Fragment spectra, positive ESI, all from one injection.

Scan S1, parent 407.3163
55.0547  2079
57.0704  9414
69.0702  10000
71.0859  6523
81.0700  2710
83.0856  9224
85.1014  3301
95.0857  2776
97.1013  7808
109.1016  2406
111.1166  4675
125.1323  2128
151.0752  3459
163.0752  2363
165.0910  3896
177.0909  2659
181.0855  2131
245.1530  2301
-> Tentative composition C25H43O4+. Estimated probability 0.69. Eluted at 5.3 min.
Assigned peaks: m/z 181.0855 C10H13O3+; m/z 177.0909 C11H13O2+; m/z 165.0910 C10H13O2+; m/z 163.0752 C10H11O2+; m/z 151.0752 C9H11O2+; m/z 125.1323 C9H17+; m/z 111.1166 C8H15+; m/z 109.1016 C8H13+; m/z 97.1013 C7H13+; m/z 95.0857 C7H11+; m/z 85.1014 C6H13+; m/z 83.0856 C6H11+; m/z 81.0700 C6H9+; m/z 71.0859 C5H11+; m/z 69.0702 C5H9+; m/z 57.0704 C4H9+; m/z 55.0547 C4H7+

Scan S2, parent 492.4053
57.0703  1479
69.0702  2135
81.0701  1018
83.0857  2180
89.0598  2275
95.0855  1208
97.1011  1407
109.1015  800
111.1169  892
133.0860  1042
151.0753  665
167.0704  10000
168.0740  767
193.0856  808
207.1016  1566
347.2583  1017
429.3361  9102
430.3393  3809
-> Ion formula C30H54NO4+; adduct and structure open. Estimated probability 0.93. Eluted at 5.8 min.
Assigned peaks: m/z 429.3361 C28H45O3+; m/z 347.2583 C22H35O3+; m/z 207.1016 C12H15O3+; m/z 193.0856 C11H13O3+; m/z 167.0704 C9H11O3+; m/z 151.0753 C9H11O2+; m/z 111.1169 C8H15+; m/z 109.1015 C8H13+; m/z 97.1011 C7H13+; m/z 95.0855 C7H11+; m/z 83.0857 C6H11+; m/z 81.0701 C6H9+; m/z 69.0702 C5H9+; m/z 57.0703 C4H9+

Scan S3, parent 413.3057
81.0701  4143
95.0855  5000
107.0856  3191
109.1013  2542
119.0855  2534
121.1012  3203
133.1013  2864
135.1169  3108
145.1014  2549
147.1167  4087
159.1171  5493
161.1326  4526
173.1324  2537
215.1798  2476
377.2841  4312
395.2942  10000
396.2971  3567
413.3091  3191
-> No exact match. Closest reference: Latimerol, CC(CCCC(CO)CO)C1CCC2C3C(O)CC4CC(O)CCC4(C)C3CC(O)C12C ([M+H-2H2O]+ 417.3363), shifted by -4.0313 (-H4). 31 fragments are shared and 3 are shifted. That gives C27H41O3+. The link is tentative. Eluted at 4.7 min.
Assigned peaks: m/z 413.3091 precursor; m/z 395.2942 C27H39O2+; m/z 377.2841 C27H37O+; m/z 215.1798 C16H23+; m/z 173.1324 C13H17+; m/z 161.1326 C12H17+; m/z 159.1171 C12H15+; m/z 147.1167 C11H15+; m/z 145.1014 C11H13+; m/z 135.1169 C10H15+; m/z 133.1013 C10H13+; m/z 121.1012 C9H13+; m/z 119.0855 C9H11+; m/z 109.1013 C8H13+; m/z 107.0856 C8H11+; m/z 95.0855 C7H11+

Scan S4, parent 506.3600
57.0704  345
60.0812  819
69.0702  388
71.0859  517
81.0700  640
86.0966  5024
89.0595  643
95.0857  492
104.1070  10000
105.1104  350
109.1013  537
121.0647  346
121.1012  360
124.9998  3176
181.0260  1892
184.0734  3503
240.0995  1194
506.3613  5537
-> Ion C26H53NO6P+, likely [M+H]+ of C26H52NO6P; structure open. Likely class: Glycerophospholipids. Estimated probability 0.92. Eluted at 5.3 min.
Assigned peaks: m/z 506.3613 precursor; m/z 240.0995 C8H19NO5P+; m/z 184.0734 C5H15NO4P+; m/z 181.0260 C5H10O5P+; m/z 124.9998 C2H6O4P+; m/z 109.1013 C8H13+; m/z 104.1070 C5H14NO+; m/z 95.0857 C7H11+; m/z 86.0966 C5H12N+; m/z 81.0700 C6H9+; m/z 71.0859 C5H11+; m/z 60.0812 C3H10N+

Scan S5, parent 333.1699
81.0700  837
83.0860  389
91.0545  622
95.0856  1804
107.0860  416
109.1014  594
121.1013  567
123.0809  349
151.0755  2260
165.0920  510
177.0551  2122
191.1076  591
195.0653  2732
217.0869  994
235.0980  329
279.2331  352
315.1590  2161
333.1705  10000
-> Ion formula C19H25O5+; adduct and structure open. Estimated probability 0.99. Eluted at 4.9 min.
Assigned peaks: m/z 333.1705 precursor; m/z 315.1590 C19H23O4+; m/z 235.0980 C13H15O4+; m/z 217.0869 C13H13O3+; m/z 195.0653 C10H11O4+; m/z 191.1076 C12H15O2+; m/z 177.0551 C10H9O3+; m/z 165.0920 C10H13O2+; m/z 151.0755 C9H11O2+; m/z 123.0809 C8H11O+; m/z 121.1013 C9H13+; m/z 109.1014 C8H13+; m/z 107.0860 C8H11+; m/z 95.0856 C7H11+; m/z 91.0545 C7H7+; m/z 83.0860 C6H11+; m/z 81.0700 C6H9+

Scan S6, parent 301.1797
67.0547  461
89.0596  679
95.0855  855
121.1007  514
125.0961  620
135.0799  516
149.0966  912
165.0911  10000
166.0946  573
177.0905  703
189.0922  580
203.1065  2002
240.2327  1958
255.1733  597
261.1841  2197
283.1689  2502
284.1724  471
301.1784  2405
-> Ion formula C19H25O3+; adduct and structure open. Estimated probability 0.99. Eluted at 4.3 min.
Assigned peaks: m/z 301.1784 precursor; m/z 283.1689 C19H23O2+; m/z 255.1733 C18H23O+; m/z 203.1065 C13H15O2+; m/z 189.0922 C12H13O2+; m/z 177.0905 C11H13O2+; m/z 165.0911 C10H13O2+; m/z 149.0966 C10H13O+; m/z 135.0799 C9H11O+; m/z 125.0961 C8H13O+; m/z 121.1007 C9H13+; m/z 95.0855 C7H11+; m/z 67.0547 C5H7+

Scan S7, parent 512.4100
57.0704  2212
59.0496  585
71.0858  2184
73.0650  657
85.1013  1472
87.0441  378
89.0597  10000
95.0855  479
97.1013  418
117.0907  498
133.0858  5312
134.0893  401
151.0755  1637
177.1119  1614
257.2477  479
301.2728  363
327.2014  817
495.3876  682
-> Level 4: C33H50O3 | [M+NH4]+. Eluted at 5.5 min.
Assigned peaks: m/z 257.2477 C16H33O2+; m/z 151.0755 C9H11O2+; m/z 117.0907 C6H13O2+; m/z 97.1013 C7H13+; m/z 95.0855 C7H11+; m/z 85.1013 C6H13+; m/z 73.0650 C4H9O+; m/z 71.0858 C5H11+; m/z 59.0496 C3H7O+; m/z 57.0704 C4H9+

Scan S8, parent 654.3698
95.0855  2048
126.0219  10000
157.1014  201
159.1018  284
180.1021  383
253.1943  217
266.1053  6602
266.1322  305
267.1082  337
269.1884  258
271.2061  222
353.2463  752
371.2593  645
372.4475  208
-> No confident match or formula. Eluted at 4.2 min.

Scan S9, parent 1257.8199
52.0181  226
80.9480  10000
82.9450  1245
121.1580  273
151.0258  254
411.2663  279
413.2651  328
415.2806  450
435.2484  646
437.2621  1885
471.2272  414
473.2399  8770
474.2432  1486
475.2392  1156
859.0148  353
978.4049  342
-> Not annotated. Eluted at 5.0 min.

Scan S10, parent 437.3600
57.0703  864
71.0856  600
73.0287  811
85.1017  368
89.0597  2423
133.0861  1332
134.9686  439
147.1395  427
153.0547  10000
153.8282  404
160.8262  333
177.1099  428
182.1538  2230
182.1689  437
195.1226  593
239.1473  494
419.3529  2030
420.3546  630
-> Ion C27H49O4+, likely [M+H]+ of C27H48O4; structure open. Estimated probability 0.94. Eluted at 5.9 min.
Assigned peaks: m/z 419.3529 C27H47O3+; m/z 153.0547 C8H9O3+; m/z 73.0287 C3H5O2+; m/z 71.0856 C5H11+; m/z 57.0703 C4H9+

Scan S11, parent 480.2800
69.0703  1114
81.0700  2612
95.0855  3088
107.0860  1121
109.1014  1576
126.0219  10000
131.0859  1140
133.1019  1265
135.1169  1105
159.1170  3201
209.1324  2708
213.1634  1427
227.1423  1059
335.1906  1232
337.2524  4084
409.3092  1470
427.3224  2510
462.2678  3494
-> Tentative composition C26H42NO5S+. Likely class: Steroids and steroid derivatives. Estimated probability 0.69. Eluted at 4.5 min.
Assigned peaks: m/z 462.2678 C26H40NO4S+; m/z 337.2524 C24H33O+; m/z 335.1906 C16H31O5S+; m/z 227.1423 C16H19O+; m/z 213.1634 C16H21+; m/z 209.1324 C16H17+; m/z 159.1170 C12H15+; m/z 135.1169 C10H15+; m/z 133.1019 C10H13+; m/z 131.0859 C10H11+; m/z 126.0219 C2H8NO3S+; m/z 109.1014 C8H13+; m/z 107.0860 C8H11+; m/z 95.0855 C7H11+; m/z 81.0700 C6H9+; m/z 69.0703 C5H9+

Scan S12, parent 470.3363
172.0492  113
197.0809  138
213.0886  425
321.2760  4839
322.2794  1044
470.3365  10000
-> No confident match or formula. Eluted at 5.6 min.

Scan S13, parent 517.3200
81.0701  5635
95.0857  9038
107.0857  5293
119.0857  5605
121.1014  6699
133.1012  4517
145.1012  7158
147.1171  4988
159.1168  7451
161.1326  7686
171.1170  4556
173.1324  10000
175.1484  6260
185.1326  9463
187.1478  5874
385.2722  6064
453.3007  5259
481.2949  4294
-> Ion C30H45O7+, likely [M+H]+ of C30H44O7; structure open. Estimated probability 0.91. Eluted at 3.9 min.
Assigned peaks: m/z 481.2949 C30H41O5+; m/z 453.3007 C29H41O4+; m/z 385.2722 C25H37O3+; m/z 187.1478 C14H19+; m/z 185.1326 C14H17+; m/z 175.1484 C13H19+; m/z 173.1324 C13H17+; m/z 171.1170 C13H15+; m/z 161.1326 C12H17+; m/z 159.1168 C12H15+; m/z 147.1171 C11H15+; m/z 145.1012 C11H13+; m/z 133.1012 C10H13+; m/z 121.1014 C9H13+; m/z 119.0857 C9H11+; m/z 107.0857 C8H11+; m/z 95.0857 C7H11+; m/z 81.0701 C6H9+

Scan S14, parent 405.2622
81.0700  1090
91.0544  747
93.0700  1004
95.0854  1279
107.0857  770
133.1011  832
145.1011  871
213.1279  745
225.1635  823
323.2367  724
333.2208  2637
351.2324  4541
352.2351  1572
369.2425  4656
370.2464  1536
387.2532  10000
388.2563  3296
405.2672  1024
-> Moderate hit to 3a-7,12-diketo-cholanic-acid, CC(CCC(=O)O)C1CCC2C3C(=O)CC4CC(O)CCC4(C)C3CC(=O)C12C; C24H36O5 as [M+H]+. The formula is firmer than the structure. The isomer CC(CCC(=O)O)C1CCC2C3C(=O)C(=O)C4CC(O)CCC4(C)C3CCC12C fits about as well. (Steroids and steroid derivatives). Eluted at 3.7 min.
Assigned peaks: m/z 405.2672 precursor; m/z 387.2532 C24H35O4+; m/z 369.2425 C24H33O3+; m/z 351.2324 C24H31O2+; m/z 333.2208 C24H29O+; m/z 323.2367 C23H31O+; m/z 95.0854 C7H11+

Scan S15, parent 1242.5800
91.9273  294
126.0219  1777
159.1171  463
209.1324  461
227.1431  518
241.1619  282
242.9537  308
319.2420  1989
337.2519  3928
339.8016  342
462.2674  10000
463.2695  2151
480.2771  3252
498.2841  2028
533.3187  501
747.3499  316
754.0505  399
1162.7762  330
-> No confident match or formula. Eluted at 3.1 min.

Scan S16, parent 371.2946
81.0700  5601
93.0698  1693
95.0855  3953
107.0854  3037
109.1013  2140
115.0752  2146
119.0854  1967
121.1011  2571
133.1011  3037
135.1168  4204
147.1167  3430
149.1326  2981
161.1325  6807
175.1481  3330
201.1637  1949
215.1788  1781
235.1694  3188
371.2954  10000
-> Ion formula C25H39O2+; adduct and structure open. Likely class: Steroids and steroid derivatives. Estimated probability 1.00. Eluted at 5.1 min.
Assigned peaks: m/z 371.2954 precursor; m/z 235.1694 C15H23O2+; m/z 215.1788 C16H23+; m/z 201.1637 C15H21+; m/z 175.1481 C13H19+; m/z 161.1325 C12H17+; m/z 149.1326 C11H17+; m/z 147.1167 C11H15+; m/z 135.1168 C10H15+; m/z 133.1011 C10H13+; m/z 121.1011 C9H13+; m/z 119.0854 C9H11+; m/z 115.0752 C6H11O2+; m/z 109.1013 C8H13+; m/z 107.0854 C8H11+; m/z 95.0855 C7H11+; m/z 93.0698 C7H9+; m/z 81.0700 C6H9+

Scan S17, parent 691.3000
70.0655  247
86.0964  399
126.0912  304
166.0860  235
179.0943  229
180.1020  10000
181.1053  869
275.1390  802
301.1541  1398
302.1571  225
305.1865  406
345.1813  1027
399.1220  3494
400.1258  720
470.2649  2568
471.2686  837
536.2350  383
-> Unassigned. Eluted at 3.3 min.

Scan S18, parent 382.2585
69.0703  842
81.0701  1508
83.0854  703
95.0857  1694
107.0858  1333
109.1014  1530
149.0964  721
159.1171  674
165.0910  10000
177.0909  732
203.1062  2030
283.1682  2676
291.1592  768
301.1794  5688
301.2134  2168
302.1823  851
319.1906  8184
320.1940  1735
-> Ion C21H36NO5+, likely [M+NH4]+ of C21H32O5; structure open. Estimated probability 0.97. Eluted at 4.3 min.
Assigned peaks: m/z 319.1906 C19H27O4+; m/z 301.1794 C19H25O3+; m/z 283.1682 C19H23O2+; m/z 203.1062 C13H15O2+; m/z 177.0909 C11H13O2+; m/z 165.0910 C10H13O2+; m/z 159.1171 C12H15+; m/z 149.0964 C10H13O+; m/z 109.1014 C8H13+; m/z 107.0858 C8H11+; m/z 95.0857 C7H11+; m/z 83.0854 C6H11+; m/z 81.0701 C6H9+; m/z 69.0703 C5H9+

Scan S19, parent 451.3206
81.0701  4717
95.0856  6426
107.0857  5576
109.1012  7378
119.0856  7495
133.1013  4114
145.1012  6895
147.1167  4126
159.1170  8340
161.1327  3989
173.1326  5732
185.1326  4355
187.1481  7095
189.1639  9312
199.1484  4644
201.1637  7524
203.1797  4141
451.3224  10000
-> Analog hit: 3-Hydroxy-11-ursen-28,13-olide | CC1CCC23CCC4(C)C5(C)CCC6C(C)(C)C(O)CCC6(C)C5C=CC4(OC2=O)C3C1C | [M+H-H2O]+ | delta +13.9793 | +O -H2. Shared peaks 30, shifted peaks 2. Ion formula C30H43O3+. Suggests CH2 oxidized to a carbonyl. The formula is firmer than the structure. Eluted at 3.2 min.
Assigned peaks: m/z 451.3224 precursor; m/z 203.1797 C15H23+; m/z 201.1637 C15H21+; m/z 199.1484 C15H19+; m/z 189.1639 C14H21+; m/z 187.1481 C14H19+; m/z 185.1326 C14H17+; m/z 173.1326 C13H17+; m/z 161.1327 C12H17+; m/z 159.1170 C12H15+; m/z 147.1167 C11H15+; m/z 145.1012 C11H13+; m/z 133.1013 C10H13+; m/z 119.0856 C9H11+; m/z 109.1012 C8H13+; m/z 107.0857 C8H11+; m/z 95.0856 C7H11+; m/z 81.0701 C6H9+

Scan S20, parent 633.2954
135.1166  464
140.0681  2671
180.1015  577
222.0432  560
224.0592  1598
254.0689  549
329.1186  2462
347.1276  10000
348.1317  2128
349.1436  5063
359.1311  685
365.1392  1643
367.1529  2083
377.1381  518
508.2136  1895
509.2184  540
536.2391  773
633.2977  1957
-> Unknown. Eluted at 4.5 min.

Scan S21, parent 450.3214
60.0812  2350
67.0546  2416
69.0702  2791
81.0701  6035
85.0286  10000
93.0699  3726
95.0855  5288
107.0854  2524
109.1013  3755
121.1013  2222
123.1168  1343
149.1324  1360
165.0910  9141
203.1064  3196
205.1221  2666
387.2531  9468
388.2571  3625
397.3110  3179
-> Fragments are those of a acylcarnitine. Mass fits CAR 19:4;O, C26H43NO5, as [M+H]+. Eluted at 5.2 min.
Assigned peaks: m/z 387.2531 C24H35O4+; m/z 205.1221 C13H17O2+; m/z 203.1064 C13H15O2+; m/z 165.0910 C10H13O2+; m/z 149.1324 C11H17+; m/z 123.1168 C9H15+; m/z 121.1013 C9H13+; m/z 109.1013 C8H13+; m/z 107.0854 C8H11+; m/z 95.0855 C7H11+; m/z 93.0699 C7H9+; m/z 85.0286 C4H5O2+; m/z 81.0701 C6H9+; m/z 69.0702 C5H9+; m/z 67.0546 C5H7+; m/z 60.0812 C3H10N+

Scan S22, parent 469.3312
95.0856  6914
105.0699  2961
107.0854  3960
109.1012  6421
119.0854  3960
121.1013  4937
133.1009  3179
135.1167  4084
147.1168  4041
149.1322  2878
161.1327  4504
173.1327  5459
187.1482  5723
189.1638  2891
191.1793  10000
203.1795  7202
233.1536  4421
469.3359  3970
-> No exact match. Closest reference: 3-O-acetyl-11-hydroxy-beta-boswellic acid, CC(=O)OC1CCC2(C)C(CCC3(C)C2C(O)C=C2C4C(C)C(C)CCC4(C)CCC23C)C1(C)C(=O)O ([M+H-H2O]+ 497.3625), shifted by -28.0313 (-C2H4). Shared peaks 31, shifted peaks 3. Ion formula C30H45O4+. The scaffold is a hypothesis. Eluted at 4.7 min.
Assigned peaks: m/z 469.3359 precursor; m/z 233.1536 C15H21O2+; m/z 203.1795 C15H23+; m/z 191.1793 C14H23+; m/z 189.1638 C14H21+; m/z 187.1482 C14H19+; m/z 173.1327 C13H17+; m/z 161.1327 C12H17+; m/z 149.1322 C11H17+; m/z 147.1168 C11H15+; m/z 135.1167 C10H15+; m/z 133.1009 C10H13+; m/z 121.1013 C9H13+; m/z 119.0854 C9H11+; m/z 109.1012 C8H13+; m/z 107.0854 C8H11+; m/z 105.0699 C8H9+; m/z 95.0856 C7H11+

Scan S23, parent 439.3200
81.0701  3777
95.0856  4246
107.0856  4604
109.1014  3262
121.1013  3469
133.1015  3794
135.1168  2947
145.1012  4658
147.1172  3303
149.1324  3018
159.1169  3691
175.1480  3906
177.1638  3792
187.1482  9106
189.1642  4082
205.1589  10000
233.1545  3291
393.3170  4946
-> Level 3: related to the [M+H-H2O]+ ion of 3-Hydroxy-11-ursen-28,13-olide, CC1CCC23CCC4(C)C5(C)CCC6C(C)(C)C(O)CCC6(C)C5C=CC4(OC2=O)C3C1C, with +O -CH2 (+1.9793 Da). (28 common, 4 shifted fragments) Ion formula C29H43O3+. Treat the relationship as a lead only. Eluted at 4.6 min.
Assigned peaks: m/z 393.3170 C28H41O+; m/z 205.1589 C14H21O+; m/z 189.1642 C14H21+; m/z 187.1482 C14H19+; m/z 177.1638 C13H21+; m/z 175.1480 C13H19+; m/z 159.1169 C12H15+; m/z 149.1324 C11H17+; m/z 147.1172 C11H15+; m/z 145.1012 C11H13+; m/z 135.1168 C10H15+; m/z 133.1015 C10H13+; m/z 121.1013 C9H13+; m/z 109.1014 C8H13+; m/z 107.0856 C8H11+; m/z 95.0856 C7H11+; m/z 81.0701 C6H9+

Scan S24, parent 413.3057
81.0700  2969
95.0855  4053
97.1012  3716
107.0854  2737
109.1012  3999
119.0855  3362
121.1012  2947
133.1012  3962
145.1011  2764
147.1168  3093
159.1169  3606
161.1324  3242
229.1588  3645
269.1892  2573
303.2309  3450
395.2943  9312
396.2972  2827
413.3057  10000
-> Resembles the [M+H-2H2O]+ spectrum of 3-Dehydrocholic acid (CC(CCC(=O)O)C1CCC2C3C(O)CC4CC(=O)CCC4(C)C3CC(O)C12C, m/z 371.2581); the precursor differs by +C3H6. (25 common, 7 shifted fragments) Ion formula C27H41O3+. The formula is firmer than the structure. Eluted at 4.2 min.
Assigned peaks: m/z 413.3057 precursor; m/z 395.2943 C27H39O2+; m/z 303.2309 C20H31O2+; m/z 229.1588 C16H21O+; m/z 161.1324 C12H17+; m/z 159.1169 C12H15+; m/z 147.1168 C11H15+; m/z 145.1011 C11H13+; m/z 133.1012 C10H13+; m/z 121.1012 C9H13+; m/z 119.0855 C9H11+; m/z 109.1012 C8H13+; m/z 107.0854 C8H11+; m/z 95.0855 C7H11+

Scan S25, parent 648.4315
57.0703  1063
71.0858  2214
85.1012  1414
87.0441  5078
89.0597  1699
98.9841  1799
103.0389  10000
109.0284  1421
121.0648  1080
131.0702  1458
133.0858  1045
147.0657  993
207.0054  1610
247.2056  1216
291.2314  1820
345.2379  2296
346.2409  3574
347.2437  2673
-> Ion C33H62NO11+, likely [M+NH4]+ of C33H58O11; structure open. Estimated probability 0.98. Eluted at 5.4 min.
Possible structures for C33H58O11 [M+NH4]+ (probability): CCCCCCCCCc1ccc(OCCOCCOCCOCCOCCOCCOCCOCCOCC(=O)O)cc1 (in silico) (19%); CCC(C)CCC(CC)c1ccc(OCCOCCOCCOCCOCCOCCOCCOCCOCC(=O)O)cc1 (6%); something else (75%)
Assigned peaks: m/z 347.2437 C18H35O6+; m/z 291.2314 C19H31O2+; m/z 247.2056 C17H27O+; m/z 147.0657 C6H11O4+; m/z 133.0858 C6H13O3+; m/z 131.0702 C6H11O3+; m/z 121.0648 C8H9O+; m/z 109.0284 C6H5O2+; m/z 103.0389 C4H7O3+; m/z 89.0597 C4H9O2+; m/z 87.0441 C4H7O2+; m/z 85.1012 C6H13+; m/z 71.0858 C5H11+; m/z 57.0703 C4H9+

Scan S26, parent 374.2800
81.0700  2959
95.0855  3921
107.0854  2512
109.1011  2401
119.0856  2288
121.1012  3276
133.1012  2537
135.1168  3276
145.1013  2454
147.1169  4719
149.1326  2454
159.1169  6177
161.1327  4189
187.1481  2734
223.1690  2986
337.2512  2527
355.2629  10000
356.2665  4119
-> Ion C22H36N3O2+; neutral C22H35N3O2, RDBE 7; structure open. Eluted at 3.6 min.
Assigned peaks: m/z 355.2629 C22H33N3O+•; m/z 337.2512 C22H31N3+•; m/z 223.1690 C14H23O2+; m/z 187.1481 C14H19+; m/z 161.1327 C12H17+; m/z 159.1169 C12H15+; m/z 149.1326 C11H17+; m/z 147.1169 C11H15+; m/z 145.1013 C11H13+; m/z 135.1168 C10H15+; m/z 133.1012 C10H13+; m/z 121.1012 C9H13+; m/z 119.0856 C9H11+; m/z 109.1011 C8H13+; m/z 107.0854 C8H11+; m/z 95.0855 C7H11+; m/z 81.0700 C6H9+

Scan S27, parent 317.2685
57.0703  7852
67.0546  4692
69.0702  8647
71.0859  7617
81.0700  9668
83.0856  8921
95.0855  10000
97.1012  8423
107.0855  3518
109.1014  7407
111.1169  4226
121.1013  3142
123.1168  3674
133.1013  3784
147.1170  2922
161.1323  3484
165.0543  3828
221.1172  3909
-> [M+H]+ of C18H36O4. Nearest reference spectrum 9,10-Dihydroxystearic acid, CCCCCCCCC(O)C(O)CCCCCCCC(=O)O; the fit is partial, so an isomer is as likely. Lipid shorthand: FA 18:0;O2. Chain isomers are possible. Compound class: Lipids and lipid-like molecules > Fatty Acyls. Eluted at 5.1 min.
Assigned peaks: m/z 109.1014 C8H13+; m/z 97.1012 C7H13+; m/z 95.0855 C7H11+; m/z 83.0856 C6H11+; m/z 81.0700 C6H9+; m/z 71.0859 C5H11+; m/z 69.0702 C5H9+; m/z 67.0546 C5H7+; m/z 57.0703 C4H9+

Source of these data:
Sample origin: Mus musculus
Mass spectrometer: Q Exactive
Preparation in this study: Fecal samples extracted and analysed by C18 reversed-phase UHPLC on a Thermo Q Exactive, positive-mode LC-MS/MS.
Strain: C57BL/6N
Medium: high-fat diet
Method: C18 RP UHPLC, Q Exactive, positive mode
Latitude and longitude as deposited: 42.06 N, 87.67 W
Material: feces
Treatment: sleep disruption
Time: before sleep disruption
Dataset: ONR MouseStudy
Accession: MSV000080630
